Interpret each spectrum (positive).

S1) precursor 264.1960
strong (>30%): 137.0473 [C7H7NO2+•] 152.0709 [C8H10NO2+ (C8H16 lost)] 264.1960 [C16H26NO2+ precursor]
weak (<5%): 67.9995 93.0574 108.0808 120.0443
-> C16H26NO2+; most likely C16H25NO2 as [M+H]+. No structure assigned. Confidence 0.99. Retention 6.6 min.
Possible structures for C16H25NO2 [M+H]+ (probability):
2-ethylhexyl 4-(methylamino)benzoate, CCCCC(CC)COC(=O)c1ccc(NC)cc1 0.30
octan-2-yl 4-(methylamino)benzoate, CCCCCCC(C)OC(=O)c1ccc(NC)cc1 0.08
not listed 0.62

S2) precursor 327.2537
strong (>30%): 277.2165 [C18H29O2+ (CH6O2 lost)]
medium (5-30%): 55.0546 [C4H7+] 67.0544 [C5H7+] 69.0700 [C5H9+] 81.0699 [C6H9+] 83.0855 [C6H11+] 89.0599 93.0701 [C7H9+] 95.0857 [C7H11+] 97.1013 [C7H13+] 107.0857 [C8H11+] 109.1012 [C8H13+] 111.1169 [C8H15+] 121.1013 [C9H13+] 123.1168 [C9H15+] 135.1168 [C10H15+ (C9H20O4 lost)] 149.1326 [C11H17+ (C8H18O4 lost)] 165.1278 [C11H17O+ (C8H18O3 lost)] 231.2110 249.2215 259.2059
weak (<5%): 119.0857 [C9H11+]
-> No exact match. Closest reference: FA 18:1;O methyl ester ([M+H-H2O]+ 295.2632), shifted by +31.9898 (+O2). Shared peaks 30, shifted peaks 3. Ion formula C19H35O4+. The formula is firmer than the structure. Retention 6.6 min.

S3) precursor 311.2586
strong (>30%): 67.0544 [C5H7+] 81.0700 [C6H9+] 95.0858 [C7H11+] 109.1013 [C8H13+] 121.1013 [C9H13+ (C10H22O3 lost)] 135.1170 [C10H15+ (C9H20O3 lost)] 275.2373 [C19H31O+ (2 H2O lost)] 293.2479 [C19H33O2+ (H2O lost)]
medium (5-30%): 55.0546 [C4H7+] 57.0703 [C4H9+] 69.0701 [C5H9+] 79.0543 [C6H7+] 83.0856 [C6H11+] 85.0649 [C5H9O+] 93.0702 [C7H9+] 97.0650 [C6H9O+] 97.1014 [C7H13+] 107.0857 [C8H11+] 123.1169 [C9H15+ (C10H20O3 lost)] 149.1328 [C11H17+ (C8H18O3 lost)] 270.2797 311.2563 [C19H35O3+ precursor]
-> The ion is C19H35O3+. Confidence 1.00. Retention 6.6 min.

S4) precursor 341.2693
strong (>30%): 67.0544 [C5H7+] 81.0700 [C6H9+] 83.0855 [C6H11+] 93.0701 [C7H9+] 95.0858 [C7H11+] 109.1013 [C8H13+] 121.1013 [C9H13+] 291.2324 [C19H31O2+ (CH6O2 lost)] 305.2481 [C20H33O2+ (2 H2O lost)] 309.2428 [C19H33O3+ (CH4O lost)] 341.2672 [C20H37O4+ precursor]
medium (5-30%): 55.0546 [C4H7+] 69.0701 [C5H9+] 79.0543 [C6H7+] 97.1014 [C7H13+] 107.0857 [C8H11+] 123.1169 [C9H15+] 133.1012 [C10H13+] 135.1170 [C10H15+] 149.1329 [C11H17+ (C9H20O4 lost)] 277.2164 [C18H29O2+ (C2H8O2 lost)] 281.2482 [C18H33O2+ (C2H4O2 lost)]
-> C20H37O4+; most likely C20H36O4 as [M+H]+. No structure assigned. Confidence 0.82. Retention 6.6 min.
Possible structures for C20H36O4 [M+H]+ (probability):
dimethyl (E)-octadec-9-enedioate, COC(=O)CCCCCCCC=CCCCCCCCC(=O)OC 0.24
not listed 0.76

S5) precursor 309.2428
strong (>30%): 67.0544 [C5H7+] 69.0700 [C5H9+] 81.0699 [C6H9+] 95.0857 [C7H11+] 109.1013 [C8H13+] 277.2165 [C18H29O2+ (CH4O lost)] 281.2477 [C18H33O2+ (CO lost)] 309.2429 [C19H33O3+ precursor]
medium (5-30%): 55.0546 [C4H7+] 57.0339 [C3H5O+] 57.0702 [C4H9+] 79.0543 [C6H7+] 83.0856 [C6H11+] 85.0649 [C5H9O+] 93.0701 [C7H9+] 97.1014 [C7H13+] 107.0857 [C8H11+] 121.1013 [C9H13+ (C10H20O3 lost)] 123.1168 [C9H15+ (C10H18O3 lost)] 133.1013 [C10H13+ (C9H20O3 lost)] 149.1328 [C11H17+ (C8H16O3 lost)] 291.2317 [C19H31O2+ (H2O lost)]
-> The ion is C19H33O3+. Confidence 1.00. May be an in-source fragment of S4. Retention 6.7 min.

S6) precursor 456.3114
strong (>30%): 81.0700 [C6H9+] 138.0551 [C7H8NO2+] 206.1178 [C12H16NO2+] 262.1804 [C16H24NO2+ (C12H18O2 lost)] 438.3007 [C28H40NO3+ (H2O lost)] 456.3112 [C28H42NO4+ precursor]
medium (5-30%): 67.0545 [C5H7+] 79.0544 [C6H7+] 85.0649 [C5H9O+] 93.0701 [C7H9+] 95.0857 [C7H11+] 107.0857 [C8H11+] 109.0648 [C7H9O+] 121.1012 [C9H13+] 123.1170 [C9H15+] 127.0752 [C7H11O2+] 135.1169 [C10H15+] 140.0708 [C7H10NO2+] 178.0863 [C10H12NO2+] 180.1023 [C10H14NO2+] 194.1174 [C11H16NO2+] 274.1805 [C17H24NO2+ (C11H18O2 lost)]
-> The ion is C28H42NO4+. Confidence 0.97. Retention 6.8 min.

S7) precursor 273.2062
strong (>30%): 67.0544 [C5H7+] 69.0700 [C5H9+] 81.0700 [C6H9+ (C9H20O4 lost)] 83.0856 [C6H11+ (C9H18O4 lost)] 95.0857 [C7H11+ (C8H18O4 lost)] 97.1014 [C7H13+ (C8H16O4 lost)] 107.0857 [C8H11+ (C7H18O4 lost)] 121.1013 [C9H13+ (C6H16O4 lost)] 177.1640 [C13H21+ (C2H8O4 lost)] 187.1484 [C14H19+ (CH10O4 lost)] 195.1745 [C13H23O+ (C2H6O3 lost)]
medium (5-30%): 55.0546 [C4H7+] 57.0703 [C4H9+] 71.0857 [C5H11+] 93.0701 [C7H9+ (C8H20O4 lost)] 97.0651 [C6H9O+ (C9H20O3 lost)] 109.1013 [C8H13+ (C7H16O4 lost)] 111.0806 [C7H11O+ (C8H18O3 lost)] 111.1168 [C8H15+ (C7H14O4 lost)] 135.1169 [C10H15+ (C5H14O4 lost)] 255.1743 273.2078 [C15H29O4+ precursor]
-> The ion is C15H29O4+. Confidence 1.00. Retention 6.8 min.

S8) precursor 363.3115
strong (>30%): 57.0703 [C4H9+] 71.0857 [C5H11+] 89.0599
medium (5-30%): 85.1014 [C6H13+] 107.0705 [C4H11O3+] 133.0861 195.1231 [C8H19O5+ (C12H24 lost)]
weak (<5%): 67.0544 69.0702 [C5H9+] 73.0649 [C4H9O+] 81.0700 83.0859 [C6H11+] 93.0703 95.0857 97.1014 [C7H13+] 99.1174 [C7H15+] 109.1014 121.1015 130.0863 151.0967 [C6H15O4+] 177.1125 291.2292
-> [M+H]+, C20H42O5, CCCCCCCCCCCCOCCOCCOCCOCCO, 3,6,9,12-Tetraoxatetracosan-1-ol [level 2] The spectrum does not place double bonds or branches. Retention 6.9 min.

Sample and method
Organism or sample type: Labrenzia alba
Instrument: Q Exactive Plus
Preparation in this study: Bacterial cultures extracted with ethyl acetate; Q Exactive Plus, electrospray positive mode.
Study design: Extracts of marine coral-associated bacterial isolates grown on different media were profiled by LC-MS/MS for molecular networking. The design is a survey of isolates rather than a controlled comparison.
Sample metadata: method: Q Exactive Plus, positive ESI; extract: ethyl acetate; material: bacterial culture extract from marine coral isolate
Study: 18 Bacterial Strains 03092020
MassIVE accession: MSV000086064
